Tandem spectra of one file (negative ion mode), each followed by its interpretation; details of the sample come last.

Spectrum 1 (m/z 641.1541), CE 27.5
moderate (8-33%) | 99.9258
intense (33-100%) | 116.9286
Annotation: No annotation.

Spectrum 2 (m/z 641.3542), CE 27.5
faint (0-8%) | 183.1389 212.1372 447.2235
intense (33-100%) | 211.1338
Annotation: Formula only (level 4): ion C33H53O12-; adduct uncertain.
Peaks:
  m/z 183.1389 C11H19O2-
  m/z 211.1338 C12H19O3-
  m/z 447.2235 C21H35O10-

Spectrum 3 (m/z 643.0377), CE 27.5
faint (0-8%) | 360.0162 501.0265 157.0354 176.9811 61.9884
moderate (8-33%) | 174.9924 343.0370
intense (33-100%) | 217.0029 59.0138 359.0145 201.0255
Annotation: Unknown.

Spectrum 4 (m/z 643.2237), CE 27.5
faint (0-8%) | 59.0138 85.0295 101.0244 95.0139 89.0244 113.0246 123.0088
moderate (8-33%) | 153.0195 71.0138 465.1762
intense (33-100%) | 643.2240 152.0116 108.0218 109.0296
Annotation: Ion C29H39O16-, likely [M-H]- of C29H40O16; structure open.
Peaks:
  m/z 59.0138 C2H3O2-
  m/z 71.0138 C3H3O2-
  m/z 85.0295 C4H5O2-
  m/z 89.0244 C3H5O3-
  m/z 95.0139 C5H3O2-
  m/z 101.0244 C4H5O3-
  m/z 108.0218 C6H4O2-•
  m/z 109.0296 C6H5O2-
  m/z 113.0246 C5H5O3-
  m/z 152.0116 C7H4O4-•
  m/z 153.0195 C7H5O4-
  m/z 465.1762 C23H29O10-
  m/z 643.2240 precursor

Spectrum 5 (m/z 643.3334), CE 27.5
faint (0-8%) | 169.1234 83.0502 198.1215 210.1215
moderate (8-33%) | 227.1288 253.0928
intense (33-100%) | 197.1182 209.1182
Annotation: Composition C32H51O13-; not identified further.
Peaks:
  m/z 83.0502 C5H7O-
  m/z 169.1234 C10H17O2-
  m/z 197.1182 C11H17O3-
  m/z 209.1182 C12H17O3-
  m/z 227.1288 C12H19O4-
  m/z 253.0928 C9H17O8-

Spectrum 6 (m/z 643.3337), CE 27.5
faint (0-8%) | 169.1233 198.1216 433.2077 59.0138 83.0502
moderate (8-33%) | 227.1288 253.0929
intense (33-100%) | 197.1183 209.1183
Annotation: Composition C32H51O13-; not identified further.
Peaks:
  m/z 59.0138 C2H3O2-
  m/z 83.0502 C5H7O-
  m/z 169.1233 C10H17O2-
  m/z 197.1183 C11H17O3-
  m/z 209.1183 C12H17O3-
  m/z 227.1288 C12H19O4-
  m/z 253.0929 C9H17O8-
  m/z 433.2077 C20H33O10-

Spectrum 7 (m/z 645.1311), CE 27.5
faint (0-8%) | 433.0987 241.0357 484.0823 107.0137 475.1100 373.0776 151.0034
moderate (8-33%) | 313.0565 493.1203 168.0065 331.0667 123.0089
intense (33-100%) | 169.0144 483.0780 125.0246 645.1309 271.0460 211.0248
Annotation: Ion C26H29O19-, likely [M-H]- of C26H30O19; structure open. Class: Tannins.
Peaks:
  m/z 125.0246 C6H5O3-
  m/z 168.0065 C7H4O5-•
  m/z 169.0144 C7H5O5-
  m/z 211.0248 C9H7O6-
  m/z 241.0357 C10H9O7-
  m/z 271.0460 C11H11O8-
  m/z 313.0565 C13H13O9-
  m/z 331.0667 C13H15O10-
  m/z 373.0776 C15H17O11-
  m/z 433.0987 C17H21O13-
  m/z 475.1100 C19H23O14-
  m/z 483.0780 C20H19O14-
  m/z 493.1203 C19H25O15-
  m/z 645.1309 precursor

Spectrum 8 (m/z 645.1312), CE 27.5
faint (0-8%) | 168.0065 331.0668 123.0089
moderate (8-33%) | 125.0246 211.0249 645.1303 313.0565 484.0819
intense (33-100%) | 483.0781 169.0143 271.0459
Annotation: Ion C26H29O19-, likely [M-H]- of C26H30O19; structure open. Class: Tannins.
Peaks:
  m/z 125.0246 C6H5O3-
  m/z 169.0143 C7H5O5-
  m/z 211.0249 C9H7O6-
  m/z 271.0459 C11H11O8-
  m/z 313.0565 C13H13O9-
  m/z 331.0668 C13H15O10-
  m/z 483.0781 C20H19O14-
  m/z 645.1303 precursor

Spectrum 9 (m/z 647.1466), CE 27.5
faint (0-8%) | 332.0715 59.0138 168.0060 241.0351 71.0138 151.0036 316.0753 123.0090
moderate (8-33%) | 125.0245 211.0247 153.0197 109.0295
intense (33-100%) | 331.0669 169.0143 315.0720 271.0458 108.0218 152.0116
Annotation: Ion C26H31O19-; neutral C26H32O19, RDBE 11; structure open.
Peaks:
  m/z 59.0138 C2H3O2-
  m/z 71.0138 C3H3O2-
  m/z 108.0218 C6H4O2-•
  m/z 109.0295 C6H5O2-
  m/z 125.0245 C6H5O3-
  m/z 152.0116 C7H4O4-•
  m/z 153.0197 C7H5O4-
  m/z 169.0143 C7H5O5-
  m/z 211.0247 C9H7O6-
  m/z 241.0351 C10H9O7-
  m/z 271.0458 C11H11O8-
  m/z 315.0720 C13H15O9-
  m/z 331.0669 C13H15O10-

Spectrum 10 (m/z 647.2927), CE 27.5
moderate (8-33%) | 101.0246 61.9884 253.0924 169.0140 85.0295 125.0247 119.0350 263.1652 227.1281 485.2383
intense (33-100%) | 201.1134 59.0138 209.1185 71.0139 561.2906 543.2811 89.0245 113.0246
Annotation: Composition C30H47O15-; not identified further.
Peaks:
  m/z 59.0138 C2H3O2-
  m/z 71.0139 C3H3O2-
  m/z 85.0295 C4H5O2-
  m/z 89.0245 C3H5O3-
  m/z 101.0246 C4H5O3-
  m/z 113.0246 C5H5O3-
  m/z 119.0350 C4H7O4-
  m/z 125.0247 C6H5O3-
  m/z 169.0140 C7H5O5-
  m/z 201.1134 C10H17O4-
  m/z 209.1185 C12H17O3-
  m/z 253.0924 C9H17O8-
  m/z 263.1652 C16H23O3-
  m/z 543.2811 C27H43O11-

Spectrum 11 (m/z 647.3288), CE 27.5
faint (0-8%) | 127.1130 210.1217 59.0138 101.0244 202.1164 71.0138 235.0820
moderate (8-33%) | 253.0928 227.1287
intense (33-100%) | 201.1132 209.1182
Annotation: Best ion formula, uncertain: C31H51O14-.
Peaks:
  m/z 59.0138 C2H3O2-
  m/z 71.0138 C3H3O2-
  m/z 101.0244 C4H5O3-
  m/z 127.1130 C8H15O-
  m/z 201.1132 C10H17O4-
  m/z 209.1182 C12H17O3-
  m/z 227.1287 C12H19O4-
  m/z 235.0820 C9H15O7-
  m/z 253.0928 C9H17O8-

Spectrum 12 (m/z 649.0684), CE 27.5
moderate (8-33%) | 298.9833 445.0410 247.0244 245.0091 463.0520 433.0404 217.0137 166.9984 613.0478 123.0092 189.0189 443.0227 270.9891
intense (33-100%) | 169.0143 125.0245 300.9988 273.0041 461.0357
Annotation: Ion C27H21O19-, likely [M-H]- of C27H22O19; structure open. Class: Tannins.
Peaks:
  m/z 125.0245 C6H5O3-
  m/z 169.0143 C7H5O5-
  m/z 247.0244 C12H7O6-
  m/z 445.0410 C20H13O12-
  m/z 461.0357 C20H13O13-
  m/z 463.0520 C20H15O13-
  m/z 613.0478 C27H17O17- (loss of 2 H2O)

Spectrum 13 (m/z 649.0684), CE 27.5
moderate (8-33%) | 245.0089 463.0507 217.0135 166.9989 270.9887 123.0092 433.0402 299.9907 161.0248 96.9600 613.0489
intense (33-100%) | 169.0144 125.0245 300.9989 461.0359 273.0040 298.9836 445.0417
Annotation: Ion C27H21O19-, likely [M-H]- of C27H22O19; structure open. Class: Tannins.
Peaks:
  m/z 125.0245 C6H5O3-
  m/z 161.0248 C9H5O3-
  m/z 169.0144 C7H5O5-
  m/z 445.0417 C20H13O12-
  m/z 461.0359 C20H13O13-
  m/z 613.0489 C27H17O17- (loss of 2 H2O)

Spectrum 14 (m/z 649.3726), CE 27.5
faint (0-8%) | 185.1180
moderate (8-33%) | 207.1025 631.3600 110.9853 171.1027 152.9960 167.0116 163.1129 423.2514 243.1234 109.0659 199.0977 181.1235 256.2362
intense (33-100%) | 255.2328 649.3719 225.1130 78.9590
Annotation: Formula C32H59O11P ([M-H]-), rings plus double bonds: 4. No structure assigned.
Peaks:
  m/z 78.9590 O3P-
  m/z 109.0659 C7H9O-
  m/z 110.9853 CH4O4P-
  m/z 152.9960 C3H6O5P-
  m/z 163.1129 C11H15O-
  m/z 167.0116 C4H8O5P-
  m/z 171.1027 C9H15O3-
  m/z 181.1235 C11H17O2-
  m/z 185.1180 C10H17O3-
  m/z 199.0977 C10H15O4-
  m/z 207.1025 C12H15O3-
  m/z 225.1130 C12H17O4-
  m/z 243.1234 C12H19O5-
  m/z 255.2328 C16H31O2-
  m/z 423.2514 C20H40O7P-
  m/z 649.3719 precursor

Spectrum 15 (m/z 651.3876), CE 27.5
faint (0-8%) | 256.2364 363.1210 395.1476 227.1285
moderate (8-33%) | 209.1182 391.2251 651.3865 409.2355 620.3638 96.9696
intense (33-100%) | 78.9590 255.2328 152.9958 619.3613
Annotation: Formula C32H61O11P ([M-H]-), rings plus double bonds: 3. No structure assigned.
Peaks:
  m/z 78.9590 O3P-
  m/z 96.9696 H2O4P-
  m/z 152.9958 C3H6O5P-
  m/z 209.1182 C12H17O3-
  m/z 227.1285 C12H19O4-
  m/z 255.2328 C16H31O2-
  m/z 363.1210 C15H24O8P-
  m/z 391.2251 C19H36O6P-
  m/z 395.1476 C16H28O9P-
  m/z 409.2355 C19H38O7P-
  m/z 619.3613 C31H56O10P- (loss of CH4O)
  m/z 651.3865 precursor

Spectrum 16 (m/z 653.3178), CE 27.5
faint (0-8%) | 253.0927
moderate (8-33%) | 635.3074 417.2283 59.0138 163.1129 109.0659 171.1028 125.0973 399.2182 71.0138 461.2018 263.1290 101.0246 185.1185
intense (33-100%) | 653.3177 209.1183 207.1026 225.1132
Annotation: Ion C33H49O13-, likely [M-H]- of C33H50O13; structure open.
Peaks:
  m/z 59.0138 C2H3O2-
  m/z 71.0138 C3H3O2-
  m/z 101.0246 C4H5O3-
  m/z 109.0659 C7H9O-
  m/z 125.0973 C8H13O-
  m/z 163.1129 C11H15O-
  m/z 171.1028 C9H15O3-
  m/z 185.1185 C10H17O3-
  m/z 207.1026 C12H15O3-
  m/z 209.1183 C12H17O3-
  m/z 225.1132 C12H17O4-
  m/z 253.0927 C9H17O8-
  m/z 263.1290 C15H19O4-
  m/z 399.2182 C24H31O5-
  m/z 417.2283 C24H33O6-
  m/z 635.3074 C33H47O12- (loss of H2O)
  m/z 653.3177 precursor

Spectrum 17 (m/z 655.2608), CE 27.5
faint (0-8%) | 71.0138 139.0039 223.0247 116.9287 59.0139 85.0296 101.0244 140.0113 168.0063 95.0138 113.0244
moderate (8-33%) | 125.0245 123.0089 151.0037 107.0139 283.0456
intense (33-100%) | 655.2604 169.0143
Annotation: Ion C31H43O15-, likely [M-H]- of C31H44O15; structure open.
Possible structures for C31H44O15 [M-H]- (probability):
  13% CC1=CC(=O)CC(C)(C)C1CCC(C)OC1OC(COC2OCC(OC(=O)c3cc(O)c(O)c(O)c3)C(O)C2O)C(O)C(O)C1O (in silico)
  5% CC1=CC(=O)CC(C)(C)C1CCC(C)OC1OC(COC2OCC(O)(COC(=O)c3cc(O)c(O)c(O)c3)C2O)C(O)C(O)C1O (in silico)
  82% none of these
Peaks:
  m/z 59.0139 C2H3O2-
  m/z 71.0138 C3H3O2-
  m/z 85.0296 C4H5O2-
  m/z 95.0138 C5H3O2-
  m/z 101.0244 C4H5O3-
  m/z 113.0244 C5H5O3-
  m/z 125.0245 C6H5O3-
  m/z 169.0143 C7H5O5-
  m/z 223.0247 C10H7O6-
  m/z 283.0456 C12H11O8-
  m/z 655.2604 precursor

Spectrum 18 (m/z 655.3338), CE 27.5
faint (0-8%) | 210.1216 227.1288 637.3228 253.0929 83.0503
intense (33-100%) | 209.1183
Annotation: Ion C33H51O13-, likely [M-H]- of C33H52O13; structure open.
Peaks:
  m/z 83.0503 C5H7O-
  m/z 209.1183 C12H17O3-
  m/z 227.1288 C12H19O4-
  m/z 253.0929 C9H17O8-
  m/z 637.3228 C33H49O12- (loss of H2O)

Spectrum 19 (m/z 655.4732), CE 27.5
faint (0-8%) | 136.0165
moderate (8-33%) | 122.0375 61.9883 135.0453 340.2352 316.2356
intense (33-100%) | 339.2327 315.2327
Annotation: Composition C44H63O4-; not identified further.
Peaks:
  m/z 122.0375 C7H6O2-•
  m/z 135.0453 C8H7O2-
  m/z 315.2327 C21H31O2-
  m/z 339.2327 C23H31O2-

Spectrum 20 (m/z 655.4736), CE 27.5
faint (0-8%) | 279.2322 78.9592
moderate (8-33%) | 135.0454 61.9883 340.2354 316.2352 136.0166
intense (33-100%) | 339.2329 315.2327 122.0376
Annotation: Composition C44H63O4-; not identified further.
Peaks:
  m/z 122.0376 C7H6O2-•
  m/z 135.0454 C8H7O2-
  m/z 315.2327 C21H31O2-
  m/z 339.2329 C23H31O2-

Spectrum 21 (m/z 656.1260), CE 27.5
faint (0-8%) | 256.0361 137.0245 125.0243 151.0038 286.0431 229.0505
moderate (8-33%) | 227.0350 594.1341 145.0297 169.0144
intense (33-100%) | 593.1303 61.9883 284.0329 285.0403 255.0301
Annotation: No confident match or formula.

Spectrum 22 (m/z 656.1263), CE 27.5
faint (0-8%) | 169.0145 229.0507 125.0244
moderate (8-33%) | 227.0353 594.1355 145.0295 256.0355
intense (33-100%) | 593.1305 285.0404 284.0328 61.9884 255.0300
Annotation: Not annotated.

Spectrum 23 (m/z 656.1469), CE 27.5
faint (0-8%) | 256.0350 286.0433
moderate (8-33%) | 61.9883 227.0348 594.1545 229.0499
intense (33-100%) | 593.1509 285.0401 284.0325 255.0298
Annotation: No confident match or formula.

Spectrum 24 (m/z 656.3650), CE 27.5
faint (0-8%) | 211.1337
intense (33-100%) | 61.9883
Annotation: Unassigned.

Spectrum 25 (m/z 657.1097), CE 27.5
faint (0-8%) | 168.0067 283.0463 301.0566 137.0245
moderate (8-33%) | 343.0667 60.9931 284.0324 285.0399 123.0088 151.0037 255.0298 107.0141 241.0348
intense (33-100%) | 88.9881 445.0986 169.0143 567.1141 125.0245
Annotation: Ion C30H25O17-; neutral C30H26O17, RDBE 18; structure open.
Peaks:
  m/z 60.9931 CHO3-
  m/z 88.9881 C2HO4-
  m/z 125.0245 C6H5O3-
  m/z 137.0245 C7H5O3-
  m/z 169.0143 C7H5O5-
  m/z 241.0348 C10H9O7-
  m/z 283.0463 C12H11O8-
  m/z 284.0324 C15H8O6-•
  m/z 285.0399 C15H9O6-
  m/z 301.0566 C12H13O9-
  m/z 343.0667 C14H15O10-
  m/z 567.1141 C28H23O13- (loss of C2H2O4)

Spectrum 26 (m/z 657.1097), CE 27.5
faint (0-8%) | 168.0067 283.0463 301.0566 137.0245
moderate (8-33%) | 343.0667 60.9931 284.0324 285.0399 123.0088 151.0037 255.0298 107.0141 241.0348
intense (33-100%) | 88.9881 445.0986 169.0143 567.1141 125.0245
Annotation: Ion C30H25O17-; neutral C30H26O17, RDBE 18; structure open.
Peaks:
  m/z 60.9931 CHO3-
  m/z 88.9881 C2HO4-
  m/z 125.0245 C6H5O3-
  m/z 137.0245 C7H5O3-
  m/z 169.0143 C7H5O5-
  m/z 241.0348 C10H9O7-
  m/z 283.0463 C12H11O8-
  m/z 284.0324 C15H8O6-•
  m/z 285.0399 C15H9O6-
  m/z 301.0566 C12H13O9-
  m/z 343.0667 C14H15O10-
  m/z 567.1141 C28H23O13- (loss of C2H2O4)

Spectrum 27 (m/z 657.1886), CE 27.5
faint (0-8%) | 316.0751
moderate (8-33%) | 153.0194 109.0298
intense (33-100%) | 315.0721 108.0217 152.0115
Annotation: Precursor ion composition C25H37O20-; no structure assigned.
Peaks:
  m/z 108.0217 C6H4O2-•
  m/z 109.0298 C6H5O2-
  m/z 152.0115 C7H4O4-•
  m/z 153.0194 C7H5O4-
  m/z 315.0721 C13H15O9-

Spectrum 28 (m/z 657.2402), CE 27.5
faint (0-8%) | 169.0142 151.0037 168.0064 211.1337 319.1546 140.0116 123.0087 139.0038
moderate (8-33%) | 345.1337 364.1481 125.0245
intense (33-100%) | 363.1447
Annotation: Ion C30H41O16-, likely [M-H]- of C30H42O16; structure open.
Peaks:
  m/z 125.0245 C6H5O3-
  m/z 169.0142 C7H5O5-
  m/z 211.1337 C12H19O3-
  m/z 319.1546 C18H23O5-
  m/z 363.1447 C19H23O7-

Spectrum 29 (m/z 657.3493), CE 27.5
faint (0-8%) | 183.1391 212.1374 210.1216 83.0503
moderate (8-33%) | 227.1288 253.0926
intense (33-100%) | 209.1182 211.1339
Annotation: Best ion formula, uncertain: C33H53O13-.
Peaks:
  m/z 83.0503 C5H7O-
  m/z 183.1391 C11H19O2-
  m/z 209.1182 C12H17O3-
  m/z 211.1339 C12H19O3-
  m/z 227.1288 C12H19O4-
  m/z 253.0926 C9H17O8-

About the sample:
Species named by the depositors: Toxicodendron succedaneum
Mass spectrometer: Q Exactive
Dataset: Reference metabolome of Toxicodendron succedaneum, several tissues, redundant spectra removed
